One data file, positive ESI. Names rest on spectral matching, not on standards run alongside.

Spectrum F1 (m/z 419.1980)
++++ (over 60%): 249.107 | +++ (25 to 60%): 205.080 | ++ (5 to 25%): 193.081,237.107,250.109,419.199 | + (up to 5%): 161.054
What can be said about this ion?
No annotation. tR 2.3 min.

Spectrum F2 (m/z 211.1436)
++++ (over 60%): 211.144 [precursor] | +++ (25 to 60%): 70.065 [C4H8N+] | ++ (5 to 25%): 57.070,86.096 [C5H12N+],183.149 [C10H19N2O+],194.115 | + (up to 5%): 85.065,98.060,114.091 [C6H12NO+],128.034,138.127 [C9H16N+],150.091,155.154 [C9H19N2+],164.107,166.122 [C10H16NO+],170.081,194.081
What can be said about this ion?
Tentative: Cyclo(proline-leucine) (C11H18N2O2, [M+H]+), CC(C)CC1N=C(O)C2CCCN2C1=O, or a close isomer. (Organic acids and derivatives / Carboxylic acids and derivatives). tR 2.7 min.

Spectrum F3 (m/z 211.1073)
++++ (over 60%): 152.070 [C8H10NO2+],211.107 [precursor] | ++ (5 to 25%): 57.070 [C4H9+],134.060 [C8H8NO+],140.070 [C7H10NO2+],170.081 [C8H12NO3+] | + (up to 5%): 85.065,101.060 [C5H9O2+],111.055 [C5H7N2O+],128.034,151.086,153.074,169.097
What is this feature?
The ion is C10H15N2O3+. tR 0.4 min.
Chance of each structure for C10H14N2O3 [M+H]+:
  CC(=O)NCc1c(CO)cnc(C)c1O 14%
  CC(=O)NCc1c(O)c(=O)cc(C)n1C 5%
  not listed 81%

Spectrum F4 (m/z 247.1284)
++++ (over 60%): 72.081 [C4H10N+],86.096 [C5H12N+] | +++ (25 to 60%): 118.086 [C5H12NO2+],148.060 [C5H10NO4+] | ++ (5 to 25%): 70.065 [C4H8N+],84.081 [C5H10N+],102.091 [C5H12NO+],104.107 [C5H14NO+],106.086 [C4H12NO2+],130.050 [C5H8NO3+],130.097,133.060 [C4H9N2O3+],146.117 [C7H16NO2+],147.076 [C5H11N2O3+],205.068,224.963,247.130 [precursor] | + (up to 5%): 62.060 [C2H8NO+],73.028 [C3H5O2+],116.070 [C5H10NO2+],129.102 [C6H13N2O+],229.117 [C10H17N2O4+]
Best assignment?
C10H19N2O5+; most likely C10H18N2O5 as [M+H]+. No structure assigned. Class: Carboxylic acids and derivatives. tR 0.3 min.
Chance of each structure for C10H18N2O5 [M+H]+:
  Val-Glu, CC(C)C(N)C(=O)NC(CCC(=O)O)C(=O)O 30%
  gamma-glutamylvaline, CC(C)C(NC(=O)CCC(N)C(=O)O)C(=O)O 4%
  not listed 66%

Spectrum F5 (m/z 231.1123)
++++ (over 60%): 189.102 [C11H13N2O+] | +++ (25 to 60%): 231.113 [precursor] | ++ (5 to 25%): 72.080,130.065 [C9H8N+],147.091 [C9H11N2+],148.075 [C9H10NO+],190.086 [C11H12NO2+],190.105 | + (up to 5%): 171.091
What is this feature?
C13H15N2O2+; most likely C13H14N2O2 as [M+H]+. No structure assigned. tR 1.3 min.

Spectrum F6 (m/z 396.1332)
++++ (over 60%): 120.081 [C8H10N+],278.092 [C16H12N3O2+] | +++ (25 to 60%): 249.065 [C15H9N2O2+],339.112 [C22H15N2O2+],396.133 [precursor] | ++ (5 to 25%): 69.070,105.033 [C7H5O+],120.044,146.024,148.075 [C9H10NO+],153.054,233.070 [C15H9N2O+],275.127,279.095,310.110 [C21H14N2O+•],311.117 [C21H15N2O+],337.096 [C22H13N2O2+],365.092 [C23H13N2O3+] | + (up to 5%): 83.085,95.085,250.069
What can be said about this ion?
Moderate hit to 6'-methyl-3-phenylspiro[oxirane-2,7'-quinazolino[3,2-a][1,4]benzodiazepine]-5',13'-dione, c1cccc2c(=O)n3c(nc12)C1(OC1c1ccccc1)N(C)C(=O)c1ccccc1-3; C24H17N3O3 as [M+H]+. The formula is firmer than the structure. (Organoheterocyclic compounds / Pyrimidodiazepines). tR 0.9 min.

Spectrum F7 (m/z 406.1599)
++++ (over 60%): 190.050 [C10H8NO3+] | ++ (5 to 25%): 86.096 [C5H12N+],104.034 [C3H6NO3+],128.107 [C7H14NO+],135.044 [C8H7O2+],155.117 [C8H15N2O+],172.097 [C8H14NO3+],191.053,207.076 [C10H11N2O3+],406.158 [precursor]
What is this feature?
C19H24N3O7+; most likely C19H23N3O7 as [M+H]+. No structure assigned. tR 3.4 min.
Chance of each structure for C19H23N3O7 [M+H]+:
  NCCOCCOCCOc1ccc2c(c1)C(=O)N(C1CCC(=O)NC1=O)C2=O 38%
  NCCOCCOCCOc1cccc2c1C(=O)N(C1CCC(=O)NC1=O)C2=O 30%
  not listed 32%

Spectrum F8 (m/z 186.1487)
++++ (over 60%): 81.070 [C6H9+] | +++ (25 to 60%): 57.070 [C4H9+],67.054 [C5H7+],85.065 [C5H9O+],102.055,102.091,123.117 [C9H15+],133.101 [C10H13+] | ++ (5 to 25%): 55.054 [C4H7+],71.049 [C4H7O+],82.073,83.085 [C6H11+],85.028 [C4H5O2+],91.054 [C7H7+],107.085 [C8H11+],109.101 [C8H13+],151.111 [C10H15O+],169.122 [C10H17O2+],186.148 [precursor] | + (up to 5%): 95.085 [C7H11+],121.101 [C9H13+],123.080
What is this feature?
The ion is C10H20NO2+. tR 3.4 min.

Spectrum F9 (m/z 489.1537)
++++ (over 60%): 282.064 | +++ (25 to 60%): 254.070,300.075 | ++ (5 to 25%): 156.033,236.059 [C6H8F2N5O3+],238.075 [C6H10F2N5O3+],264.053,283.068,305.080,471.143 [C19H17F2N10O3+],489.154 [precursor] | + (up to 5%): 138.022,220.064,255.073,256.085,277.085
What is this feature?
C19H19F2N10O4+ fits the precursor and fragments; [M+H]+ of C19H18F2N10O4. Structure not assigned. tR 2.7 min.

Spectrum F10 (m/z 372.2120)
++++ (over 60%): 249.159 [C14H21N2O2+],372.212 [precursor] | +++ (25 to 60%): 110.071 [C5H8N3+],156.077 [C6H10N3O2+],340.186 [C16H26N3O5+] | ++ (5 to 25%): 95.060 [C5H7N2+],101.060 [C5H9O2+],111.044 [C6H7O2+],129.054 [C6H9O3+],147.065 [C6H11O4+],166.061 [C7H8N3O2+],203.022,250.163,276.169,294.181 [C15H24N3O3+],322.175 [C16H24N3O4+],326.206 [C16H28N3O4+] | + (up to 5%): 71.085 [C5H11+],112.087 [C5H10N3+],153.054 [C8H9O3+],221.033,341.188
What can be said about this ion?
C17H30N3O6+; most likely C17H29N3O6 as [M+H]+. No structure assigned. tR 1.0 min.

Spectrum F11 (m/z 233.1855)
++++ (over 60%): 128.107 [C7H14NO+],146.117 [C7H16NO2+],188.128 [C9H18NO3+] | ++ (5 to 25%): 72.044 [C3H6NO+],86.096 [C5H12N+],174.054,177.090,188.070,189.131,205.085,211.027,229.038 | + (up to 5%): 56.965,60.044,129.110,147.121,157.016,162.053,169.017,191.069,216.064
What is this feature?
The ion is C11H25N2O3+. tR 2.6 min.
Chance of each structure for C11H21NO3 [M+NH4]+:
  7-(butanoylamino)heptanoic acid, CCCC(=O)NCCCCCCC(=O)O 18%
  not listed 82%

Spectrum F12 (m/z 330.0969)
++++ (over 60%): 239.070 [C15H11O3+] | +++ (25 to 60%): 256.096 [C15H14NO3+] | ++ (5 to 25%): 116.107,183.080 [C13H11O+],210.091 [C14H12NO+],211.075 [C14H11O2+],238.086 [C15H12NO2+],240.073,313.014 | + (up to 5%): 102.091,123.117,188.092,284.091 [C16H14NO4+],285.019,302.102 [C16H16NO5+]
Identity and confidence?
Level 4: C17H15NO6 | [M+H]+. tR 3.1 min.

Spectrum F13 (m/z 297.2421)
++++ (over 60%): 81.070 [C6H9+],95.085 [C7H11+],99.080 [C6H11O+],279.231 [C18H31O2+] | +++ (25 to 60%): 57.070 [C4H9+],67.054 [C5H7+],69.070 [C5H9+],71.085 [C5H11+],83.086 [C6H11+],93.070 [C7H9+],97.101 [C7H13+],107.086 [C8H11+],109.101 [C8H13+],113.034,121.101 [C9H13+],123.117 [C9H15+],147.116 [C11H15+],232.928,250.938,256.263,270.124,279.085
Which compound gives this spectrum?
Level 3: C18H32O3 | [M+H]+ | FA 18:2;O or isomer. Only the carbons, unsaturation and extra oxygens of the chain are known. (fatty acid). tR 3.0 min.

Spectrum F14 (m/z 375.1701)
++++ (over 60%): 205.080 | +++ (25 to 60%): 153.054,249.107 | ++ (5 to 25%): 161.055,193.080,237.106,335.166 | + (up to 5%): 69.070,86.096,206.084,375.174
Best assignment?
Unknown. tR 0.7 min.

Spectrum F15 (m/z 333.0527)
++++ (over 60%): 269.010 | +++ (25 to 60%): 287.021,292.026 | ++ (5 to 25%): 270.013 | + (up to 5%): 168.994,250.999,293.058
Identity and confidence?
Unknown. tR 2.6 min.

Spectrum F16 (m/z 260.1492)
++++ (over 60%): 218.138 [C10H20NO4+] | +++ (25 to 60%): 112.112 [C7H14N+],158.117 [C8H16NO2+],172.133 [C9H18NO2+],217.085 | ++ (5 to 25%): 72.081 [C4H10N+],86.096 [C5H12N+],102.055 [C4H8NO2+],160.133 [C8H18NO2+],176.128 [C8H18NO3+],177.091 [C11H13O2+],187.075,200.128 [C10H18NO3+],205.086,214.143 [C11H20NO3+],215.070,219.141,233.081,242.138 [C12H20NO4+],243.064 | + (up to 5%): 69.070 [C5H9+],130.122 [C7H16NO+]
Annotation?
C12H22NO5+; most likely C12H21NO5 as [M+H]+. No structure assigned. tR 3.4 min.

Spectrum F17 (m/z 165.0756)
++++ (over 60%): 69.033 [C4H5O+],74.024 | +++ (25 to 60%): 83.049 [C5H7O+],85.028 [C4H5O2+],99.044 [C5H7O2+],123.044,165.076 [precursor] | ++ (5 to 25%): 56.050,57.034 [C3H5O+],61.029 [C2H5O2+],71.049 [C4H7O+],75.026,81.033 [C5H5O+],100.024,102.055,103.039 [C4H7O3+],111.044 [C6H7O2+],119.049,129.054 [C6H9O3+],147.044,147.065 [C6H11O4+],149.026
Which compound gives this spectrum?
The ion is C6H13O5+. tR 0.3 min.
Chance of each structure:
  Mannitol, OCC(O)C(O)C(O)C(O)CO as [M+H-H2O]+ 9%
  1,5-anhydro-glucitol, OCC1OCC(O)C(O)C1O as [M+H]+ 9%
  2-[(1R)-1,2-dihydroxyethyl]oxolane-3,4-diol, OCC(O)C1OCC(O)C1O as [M+H]+ 7%
  3,4,5-trihydroxy-2-(hydroxymethyl)pentanal, O=CC(CO)C(O)C(O)CO as [M+H]+ 5%
  not listed 70%

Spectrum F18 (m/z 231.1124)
++++ (over 60%): 189.102 [C11H13N2O+] | +++ (25 to 60%): 231.113 [precursor] | ++ (5 to 25%): 88.076 [C4H10NO+],130.065 [C9H8N+],147.091 [C9H11N2+],148.075 [C9H10NO+],190.086 [C11H12NO2+],190.105 | + (up to 5%): 120.081,171.092,190.050
What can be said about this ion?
C13H15N2O2+; most likely C13H14N2O2 as [M+H]+. No structure assigned. tR 2.5 min.

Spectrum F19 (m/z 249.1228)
++++ (over 60%): 189.102 [C11H13N2O+] | +++ (25 to 60%): 177.102 [C10H13N2O+],231.112 [C13H15N2O2+] | ++ (5 to 25%): 130.065 [C9H8N+],147.091 [C9H11N2+],148.075 [C9H10NO+],190.086 [C11H12NO2+],190.105,208.094,221.080 | + (up to 5%): 118.065,136.062,171.092 [C11H11N2+],172.008,203.069,205.085,207.114,219.110,231.064,232.116
What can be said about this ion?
C13H17N2O3+; most likely C13H16N2O3 as [M+H]+. No structure assigned. tR 0.5 min.

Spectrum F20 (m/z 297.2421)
++++ (over 60%): 71.086 [C5H11+],81.070 [C6H9+],95.085 [C7H11+],99.080 [C6H11O+],136.062,279.232 [C18H31O2+] | +++ (25 to 60%): 67.054 [C5H7+],69.070 [C5H9+],83.085 [C6H11+],93.070 [C7H9+],97.101 [C7H13+],107.085 [C8H11+],109.101 [C8H13+],121.101 [C9H13+],125.096,135.116 [C10H15+],147.116 [C11H15+],232.927,256.264,257.044,261.221 [C18H29O+] | ++ (5 to 25%): 183.137
Annotation?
[M+H]+ of C18H32O3. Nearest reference: FA 18:2;O; the fit is partial. The places of the oxygens and of any double bond are not determined. Compound class: fatty acid. tR 0.6 min.

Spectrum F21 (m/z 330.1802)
++++ (over 60%): 144.081 [C10H10N+] | ++ (5 to 25%): 141.102 [C7H13N2O+],145.084,156.080 [C11H10N+],163.072,170.060 [C11H8NO+],171.091 [C11H11N2+],182.060 [C12H8NO+],269.080,313.154 [C18H21N2O3+] | + (up to 5%): 173.107 [C11H13N2+],177.088
What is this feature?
C18H24N3O3+; most likely C18H23N3O3 as [M+H]+. No structure assigned. Class: Carboxylic acids and derivatives. tR 3.5 min.
Chance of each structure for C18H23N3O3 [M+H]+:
  CC(C)CC(NC(=O)C1Cc2c([nH]c3ccccc23)CN1)C(=O)O (in silico) 10%
  CCC(C)C(NC(=O)C1Cc2c([nH]c3ccccc23)CN1)C(=O)O (in silico) 3%
  not listed 87%

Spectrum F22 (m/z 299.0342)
++++ (over 60%): 299.034 [precursor] | +++ (25 to 60%): 257.024 [C11H11Cl2N2O+] | ++ (5 to 25%): 130.065 [C9H8N+],178.042 [C10H9ClN+],220.052 [C12H11ClNO+],221.047 [C11H10ClN2O+],258.006,281.024 [C13H11Cl2N2O+] | + (up to 5%): 95.085,131.049 [C9H7O+],143.073,145.076 [C9H9N2+],148.075 [C9H10NO+],172.075 [C11H10NO+],179.026 [C10H8ClO+],185.071 [C11H9N2O+],188.094,189.102 [C11H13N2O+],258.029
Annotation?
The ion is C13H13Cl2N2O2+. tR 1.6 min.

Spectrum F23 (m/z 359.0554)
++++ (over 60%): 299.034 [C13H13Cl2N2O2+] | +++ (25 to 60%): 130.065 [C9H8N+],178.041 [C10H9ClN+],257.024 [C11H11Cl2N2O+] | ++ (5 to 25%): 106.065 [C7H8N+],148.075 [C9H10NO+],220.052 [C12H11ClNO+],221.047 [C11H10ClN2O+],258.006,263.058 [C13H12ClN2O2+],281.024 [C13H11Cl2N2O+],300.037 | + (up to 5%): 86.096 [C5H12N+],131.049 [C9H7O+],143.073,172.075 [C11H10NO+],185.071 [C11H9N2O+]
Which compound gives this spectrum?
C15H17Cl2N2O4+; most likely C15H16Cl2N2O4 as [M+H]+. No structure assigned. tR 3.3 min.

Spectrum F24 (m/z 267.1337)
++++ (over 60%): 100.039 [C4H6NO2+],150.091 [C9H12NO+],168.102 [C9H14NO2+] | +++ (25 to 60%): 72.044 [C3H6NO+],207.113 [C11H15N2O2+],225.123 [C11H17N2O3+] | ++ (5 to 25%): 116.107 [C6H14NO+],123.117 [C9H15+],136.062,165.102 [C9H13N2O+],180.102 [C10H14NO2+],200.146,208.097 [C11H14NO3+],221.129 [C12H17N2O2+],249.124,267.131 [precursor] | + (up to 5%): 81.070 [C6H9+],151.094,190.086 [C11H12NO2+],239.139,244.055,249.075
What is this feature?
C13H19N2O4+; most likely C13H18N2O4 as [M+H]+. No structure assigned. tR 3.1 min.

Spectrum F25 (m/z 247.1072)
++++ (over 60%): 145.076 [C9H9N2+],187.086 [C11H11N2O+] | +++ (25 to 60%): 205.097 [C11H13N2O2+] | ++ (5 to 25%): 118.065 [C8H8N+],146.060 [C9H8NO+] | + (up to 5%): 86.096,106.086,146.079,177.102 [C10H13N2O+],188.072,188.089,197.044,224.927
Annotation?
C13H15N2O3+; most likely C13H14N2O3 as [M+H]+. No structure assigned. tR 1.5 min.

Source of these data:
Organism: Alternaria
MS platform: Q Exactive
Sample: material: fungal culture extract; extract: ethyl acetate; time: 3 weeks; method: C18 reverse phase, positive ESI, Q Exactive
Project: Chemical and Genetic Fungal Diversity
Keywords: LCMS, ALTERNARIA
MassIVE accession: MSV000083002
